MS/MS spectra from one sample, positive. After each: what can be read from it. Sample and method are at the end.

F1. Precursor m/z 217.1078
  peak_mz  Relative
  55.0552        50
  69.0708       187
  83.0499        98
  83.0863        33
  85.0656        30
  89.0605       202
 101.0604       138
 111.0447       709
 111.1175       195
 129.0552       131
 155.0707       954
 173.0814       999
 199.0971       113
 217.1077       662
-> Ion formula C10H17O5+; adduct and structure open. Elutes at 417 s.

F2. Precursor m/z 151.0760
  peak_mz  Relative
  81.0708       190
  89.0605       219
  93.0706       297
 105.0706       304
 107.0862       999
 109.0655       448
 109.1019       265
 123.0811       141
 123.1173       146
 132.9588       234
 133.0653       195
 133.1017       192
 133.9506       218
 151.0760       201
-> Ion formula C9H11O2+; adduct and structure open. Elutes at 450 s.

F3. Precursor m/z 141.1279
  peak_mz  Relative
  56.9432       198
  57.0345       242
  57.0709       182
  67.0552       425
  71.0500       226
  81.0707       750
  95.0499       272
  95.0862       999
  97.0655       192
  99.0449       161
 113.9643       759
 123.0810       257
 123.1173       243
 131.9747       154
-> Likely formula C9H16O ([M+H]+, ion C9H17O+). Elutes at 465 s.

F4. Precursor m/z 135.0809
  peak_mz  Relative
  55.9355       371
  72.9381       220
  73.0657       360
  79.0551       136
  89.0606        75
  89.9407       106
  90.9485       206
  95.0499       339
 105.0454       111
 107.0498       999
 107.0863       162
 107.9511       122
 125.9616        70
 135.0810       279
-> Fragment formulas: 107.0863 C8H11+, 107.0498 C7H7O+, 95.0499 C6H7O+, 79.0551 C6H7+. Ion formula C9H11O+; adduct and structure open. Elutes at 466 s.

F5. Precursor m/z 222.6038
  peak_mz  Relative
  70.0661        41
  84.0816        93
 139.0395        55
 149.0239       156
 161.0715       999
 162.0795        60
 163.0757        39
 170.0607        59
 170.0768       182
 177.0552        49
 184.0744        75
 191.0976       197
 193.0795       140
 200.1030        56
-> Unknown. Elutes at 509 s.

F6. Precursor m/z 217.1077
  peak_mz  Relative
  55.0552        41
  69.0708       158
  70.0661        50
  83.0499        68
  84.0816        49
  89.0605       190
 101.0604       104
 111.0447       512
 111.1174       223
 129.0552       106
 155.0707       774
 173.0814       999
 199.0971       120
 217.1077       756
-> Ion formula C10H17O5+; adduct and structure open. Elutes at 514 s.

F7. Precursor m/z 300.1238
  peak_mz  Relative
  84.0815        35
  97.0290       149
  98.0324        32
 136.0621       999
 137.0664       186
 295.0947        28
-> Unassigned. Elutes at 516 s.

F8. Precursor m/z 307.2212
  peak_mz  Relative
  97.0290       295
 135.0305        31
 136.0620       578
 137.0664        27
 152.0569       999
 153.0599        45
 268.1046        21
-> Unassigned. Elutes at 524 s.

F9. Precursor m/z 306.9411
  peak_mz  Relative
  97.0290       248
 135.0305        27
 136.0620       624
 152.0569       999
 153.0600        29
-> Unknown. Elutes at 525 s.

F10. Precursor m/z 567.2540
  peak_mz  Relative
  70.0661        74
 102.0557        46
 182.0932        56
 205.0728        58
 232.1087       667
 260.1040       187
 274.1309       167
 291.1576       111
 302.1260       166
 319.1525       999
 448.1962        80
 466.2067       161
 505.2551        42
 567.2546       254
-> Unknown. Elutes at 526 s.

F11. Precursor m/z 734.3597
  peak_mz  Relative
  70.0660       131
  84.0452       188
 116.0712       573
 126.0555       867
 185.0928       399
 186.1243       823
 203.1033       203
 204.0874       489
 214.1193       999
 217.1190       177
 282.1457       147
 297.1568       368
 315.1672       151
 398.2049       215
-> Likely formula C30H51N7O14 ([M+H]+, ion C30H52N7O14+). Class: Carboxylic acids and derivatives. Elutes at 527 s.

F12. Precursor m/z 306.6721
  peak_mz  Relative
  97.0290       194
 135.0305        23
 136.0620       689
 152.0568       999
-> Unknown. Elutes at 528 s.

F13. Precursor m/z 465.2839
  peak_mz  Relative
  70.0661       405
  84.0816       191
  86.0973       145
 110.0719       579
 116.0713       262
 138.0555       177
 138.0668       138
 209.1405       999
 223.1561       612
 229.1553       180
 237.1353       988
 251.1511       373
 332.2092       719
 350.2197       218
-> Main product ions: 332.2092 C17H26N5O2+, 237.1353 C11H17N4O2+. Likely formula C22H36N6O5 ([M+H]+, ion C22H37N6O5+). Class: Polypeptides. Elutes at 537 s.

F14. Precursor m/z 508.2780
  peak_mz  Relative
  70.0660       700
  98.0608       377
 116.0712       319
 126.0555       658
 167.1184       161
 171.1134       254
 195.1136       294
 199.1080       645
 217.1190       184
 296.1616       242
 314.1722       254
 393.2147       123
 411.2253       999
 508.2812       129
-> Likely formula C24H37N5O7 ([M+H]+, ion C24H38N5O7+). Class: Polypeptides. Elutes at 537 s.
Ranked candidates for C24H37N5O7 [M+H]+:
  0.13 CC(O)C(NC(=O)C1CCCN1C(=O)C1CCCN1C(=O)C1CCCN1)C(=O)N1CCCC1C(=O)O (in silico)
  0.10 CC(O)C(NC(=O)C1CCCN1C(=O)C1CCCN1)C(=O)N1CCCC1C(=O)N1CCCC1C(=O)O
  0.77 other

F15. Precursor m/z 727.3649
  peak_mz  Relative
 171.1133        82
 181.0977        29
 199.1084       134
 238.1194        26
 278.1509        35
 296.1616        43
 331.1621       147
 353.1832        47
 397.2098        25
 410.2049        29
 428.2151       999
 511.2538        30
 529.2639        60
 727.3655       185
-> Unknown. Elutes at 541 s.

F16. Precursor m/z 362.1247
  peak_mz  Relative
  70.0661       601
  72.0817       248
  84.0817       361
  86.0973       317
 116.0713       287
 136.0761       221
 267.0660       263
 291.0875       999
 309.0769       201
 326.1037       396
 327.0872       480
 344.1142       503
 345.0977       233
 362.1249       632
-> Ion formula C18H20NO7+; adduct and structure open. Elutes at 543 s.

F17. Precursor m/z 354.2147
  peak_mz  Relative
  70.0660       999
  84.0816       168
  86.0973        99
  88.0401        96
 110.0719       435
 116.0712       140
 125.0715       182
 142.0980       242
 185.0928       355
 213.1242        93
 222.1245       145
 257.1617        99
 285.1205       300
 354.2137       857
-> Likely formula C16H27N5O4 ([M+H]+, ion C16H28N5O4+). Elutes at 544 s.

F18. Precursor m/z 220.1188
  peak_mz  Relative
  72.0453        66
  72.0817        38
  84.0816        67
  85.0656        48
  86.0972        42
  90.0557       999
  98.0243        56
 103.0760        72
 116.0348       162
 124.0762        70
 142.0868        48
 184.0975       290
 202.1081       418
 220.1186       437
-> Neutral losses: H2O (water) to 202.1081, H4O2 (two waters) to 184.0975. [M+H]+ of pantothenic acid (C9H17NO5); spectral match. OC(C(=O)NCCC(=O)O)C(C)(C)CO. Elutes at 547 s.

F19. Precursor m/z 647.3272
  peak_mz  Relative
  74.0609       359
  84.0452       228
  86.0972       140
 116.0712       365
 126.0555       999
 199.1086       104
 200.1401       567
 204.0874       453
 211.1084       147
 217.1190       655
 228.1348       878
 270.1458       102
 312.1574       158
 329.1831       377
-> Fragment formulas: 228.1348 C10H18N3O3+, 217.1190 C9H17N2O4+, 126.0555 C6H8NO2+. Ion formula C27H47N6O12+; adduct and structure open. Class: Carboxylic acids and derivatives. Elutes at 551 s.

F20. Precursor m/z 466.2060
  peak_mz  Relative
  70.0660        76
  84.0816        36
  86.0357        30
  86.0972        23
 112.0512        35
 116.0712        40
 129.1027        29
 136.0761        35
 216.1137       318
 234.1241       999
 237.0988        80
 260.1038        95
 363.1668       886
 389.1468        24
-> No annotation. Elutes at 553 s.

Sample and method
Organism: Mus musculus
Acquired on: Q-Exactive
Study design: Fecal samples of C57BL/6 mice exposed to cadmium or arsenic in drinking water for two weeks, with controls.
Time: 2 weeks exposure
Strain: C57BL/6
Method: nanoLC Q-Exactive positive DDA
Material: feces
Medium: drinking water
Project: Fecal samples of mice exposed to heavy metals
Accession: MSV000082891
